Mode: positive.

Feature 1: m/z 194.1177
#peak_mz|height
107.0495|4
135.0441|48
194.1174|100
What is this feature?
Ion formula C11H16NO2+; adduct and structure open. Elutes at 4.7 min.

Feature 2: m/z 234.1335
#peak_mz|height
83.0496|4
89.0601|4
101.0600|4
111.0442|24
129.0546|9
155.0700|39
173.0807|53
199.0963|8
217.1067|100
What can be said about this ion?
Ion formula C10H20NO5+; adduct and structure open. Elutes at 4.5 min.

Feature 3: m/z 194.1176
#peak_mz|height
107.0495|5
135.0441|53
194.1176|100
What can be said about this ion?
Ion formula C11H16NO2+; adduct and structure open. Elutes at 5.6 min.

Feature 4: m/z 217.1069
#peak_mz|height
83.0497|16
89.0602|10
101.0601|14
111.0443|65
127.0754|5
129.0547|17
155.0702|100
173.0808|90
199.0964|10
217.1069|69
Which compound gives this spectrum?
Ion formula C10H17O5+; adduct and structure open. Elutes at 4.5 min.

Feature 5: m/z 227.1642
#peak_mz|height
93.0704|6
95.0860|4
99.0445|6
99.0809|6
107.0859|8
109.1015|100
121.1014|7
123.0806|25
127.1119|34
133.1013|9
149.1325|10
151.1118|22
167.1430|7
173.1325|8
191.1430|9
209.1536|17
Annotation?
Ion formula C13H23O3+; adduct and structure open. Elutes at 4.8 min.

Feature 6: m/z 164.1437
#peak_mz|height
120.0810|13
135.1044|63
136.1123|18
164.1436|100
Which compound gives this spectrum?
C11H18N+; most likely C11H17N as [M+H]+. No structure assigned. Class: Benzene and substituted derivatives. Elutes at 4.2 min.
Candidates for C11H17N [M+H]+, with the chance of each: 0.48 N,N-diethyl-3-methylaniline, CCN(CC)c1cccc(C)c1 | 0.04 N,N-diethyl-4-methylaniline, CCN(CC)c1ccc(C)cc1 | 0.48 other

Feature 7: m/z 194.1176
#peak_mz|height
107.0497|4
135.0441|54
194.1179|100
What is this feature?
Ion formula C11H16NO2+; adduct and structure open. Elutes at 4.8 min.

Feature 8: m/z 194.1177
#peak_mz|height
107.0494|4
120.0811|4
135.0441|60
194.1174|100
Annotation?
Ion formula C11H16NO2+; adduct and structure open. Elutes at 5.4 min.

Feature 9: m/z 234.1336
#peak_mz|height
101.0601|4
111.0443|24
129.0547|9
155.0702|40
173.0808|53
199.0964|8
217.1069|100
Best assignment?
Ion formula C10H20NO5+; adduct and structure open. Elutes at 4.5 min.

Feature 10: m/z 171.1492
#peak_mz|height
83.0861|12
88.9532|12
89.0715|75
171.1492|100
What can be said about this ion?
C9H19N2O+; most likely C9H18N2O as [M+H]+. No structure assigned. Elutes at 5.5 min.
Candidates for C9H18N2O [M+H]+, with the chance of each: 0.04 2-amino-N-cyclohexylpropanamide, CC(N)C(=O)NC1CCCCC1 | 0.04 2-(methylamino)-N-(1-methylcyclopentyl)acetamide, CNCC(=O)NC1(C)CCCC1 | 0.04 1-Cyclohexyl-3-ethylurea, CCNC(=O)NC1CCCCC1 | 0.88 other

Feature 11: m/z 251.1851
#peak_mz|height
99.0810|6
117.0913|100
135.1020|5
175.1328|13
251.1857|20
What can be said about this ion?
C12H27O5+; most likely C12H26O5 as [M+H]+. No structure assigned. Elutes at 4.6 min.
Candidates for C12H26O5 [M+H]+, with the chance of each: 0.29 CC(O)COCC(C)OC(C)COCC(C)O | 0.18 Tetrapropylene glycol, CC(O)COC(C)COC(C)COC(C)CO | 0.17 CC(O)COC(C)COCC(C)OCC(C)O | 0.09 1-[2-[2-(2-hydroxypropoxy)propoxy]propoxy]propan-2-ol, CC(O)COCC(C)OCC(C)OCC(C)O | 0.09 3-[3-[3-(3-hydroxypropoxy)propoxy]propoxy]propan-1-ol, OCCCOCCCOCCCOCCCO | 0.18 other

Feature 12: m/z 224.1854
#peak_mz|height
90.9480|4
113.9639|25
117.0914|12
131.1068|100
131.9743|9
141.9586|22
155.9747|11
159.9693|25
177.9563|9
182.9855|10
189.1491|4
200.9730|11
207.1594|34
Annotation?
C10H26NO4+; most likely C10H22O4 as [M+NH4]+. No structure assigned. Class: Organooxygen compounds. Elutes at 4.5 min.
Candidates for C10H22O4 [M+NH4]+, with the chance of each: 0.14 COCC(C)OCC(C)OCC(C)O | 0.05 3-[3-(3-methoxypropoxy)propoxy]propan-1-ol, COCCCOCCCOCCCO | 0.81 other

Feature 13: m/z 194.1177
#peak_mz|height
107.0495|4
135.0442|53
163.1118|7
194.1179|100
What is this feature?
Ion formula C11H16NO2+; adduct and structure open. Elutes at 5.1 min.

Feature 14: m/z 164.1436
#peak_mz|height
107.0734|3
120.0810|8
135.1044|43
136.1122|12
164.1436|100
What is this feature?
C11H18N+; most likely C11H17N as [M+H]+. No structure assigned. Elutes at 4.3 min.
Candidates for C11H17N [M+H]+, with the chance of each: 0.48 N,N-diethyl-3-methylaniline, CCN(CC)c1cccc(C)c1 | 0.04 N,N-diethyl-4-methylaniline, CCN(CC)c1ccc(C)cc1 | 0.48 other

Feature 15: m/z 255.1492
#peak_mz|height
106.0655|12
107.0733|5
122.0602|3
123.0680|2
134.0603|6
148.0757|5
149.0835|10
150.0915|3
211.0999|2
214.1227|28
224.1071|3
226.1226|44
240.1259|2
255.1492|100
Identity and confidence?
Ion formula C16H19N2O+; adduct and structure open. Elutes at 5.4 min.

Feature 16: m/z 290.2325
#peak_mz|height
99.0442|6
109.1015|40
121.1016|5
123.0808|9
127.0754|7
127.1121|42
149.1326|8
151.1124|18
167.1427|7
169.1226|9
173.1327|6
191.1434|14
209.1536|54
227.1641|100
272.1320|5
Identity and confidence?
Best ion formula, uncertain: C15H32NO4+. Elutes at 4.7 min.

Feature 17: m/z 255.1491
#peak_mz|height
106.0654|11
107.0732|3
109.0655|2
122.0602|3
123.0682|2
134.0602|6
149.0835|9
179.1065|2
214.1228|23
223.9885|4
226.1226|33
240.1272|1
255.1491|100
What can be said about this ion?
Ion formula C16H19N2O+; adduct and structure open. Elutes at 5.2 min.

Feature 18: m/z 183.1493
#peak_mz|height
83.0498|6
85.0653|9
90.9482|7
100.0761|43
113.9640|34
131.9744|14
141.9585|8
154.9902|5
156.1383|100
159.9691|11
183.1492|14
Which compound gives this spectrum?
C10H19N2O+; most likely C10H18N2O as [M+H]+. No structure assigned. Elutes at 5.7 min.

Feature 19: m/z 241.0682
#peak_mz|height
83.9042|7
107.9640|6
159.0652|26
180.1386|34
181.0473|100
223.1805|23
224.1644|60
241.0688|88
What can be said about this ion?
[M+Na]+ of C9H14O6: triacetin, CC(=O)OCC(COC(C)=O)OC(C)=O, or an isomer much like it. Elutes at 5.0 min.

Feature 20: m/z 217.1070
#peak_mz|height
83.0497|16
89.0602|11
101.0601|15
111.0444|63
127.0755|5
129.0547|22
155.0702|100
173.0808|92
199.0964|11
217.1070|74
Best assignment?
Ion formula C10H17O5+; adduct and structure open. Elutes at 4.6 min.

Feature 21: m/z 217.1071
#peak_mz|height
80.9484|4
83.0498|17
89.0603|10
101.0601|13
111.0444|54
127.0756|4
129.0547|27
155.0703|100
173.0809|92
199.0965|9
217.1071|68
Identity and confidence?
Ion formula C10H17O5+; adduct and structure open. Elutes at 4.7 min.

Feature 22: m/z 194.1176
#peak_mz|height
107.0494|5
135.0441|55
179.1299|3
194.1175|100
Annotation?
Ion formula C11H16NO2+; adduct and structure open. Elutes at 5.5 min.

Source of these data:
Source given for the study: environmental samples
Instrument: Q Exactive
Setting: surface seawater, pier
Material: seawater dissolved organic matter
Method: acidic mobile phase
Title: 2D-DOM I
Keywords: DOM, Metabolomics, Non-targted Metabolomics
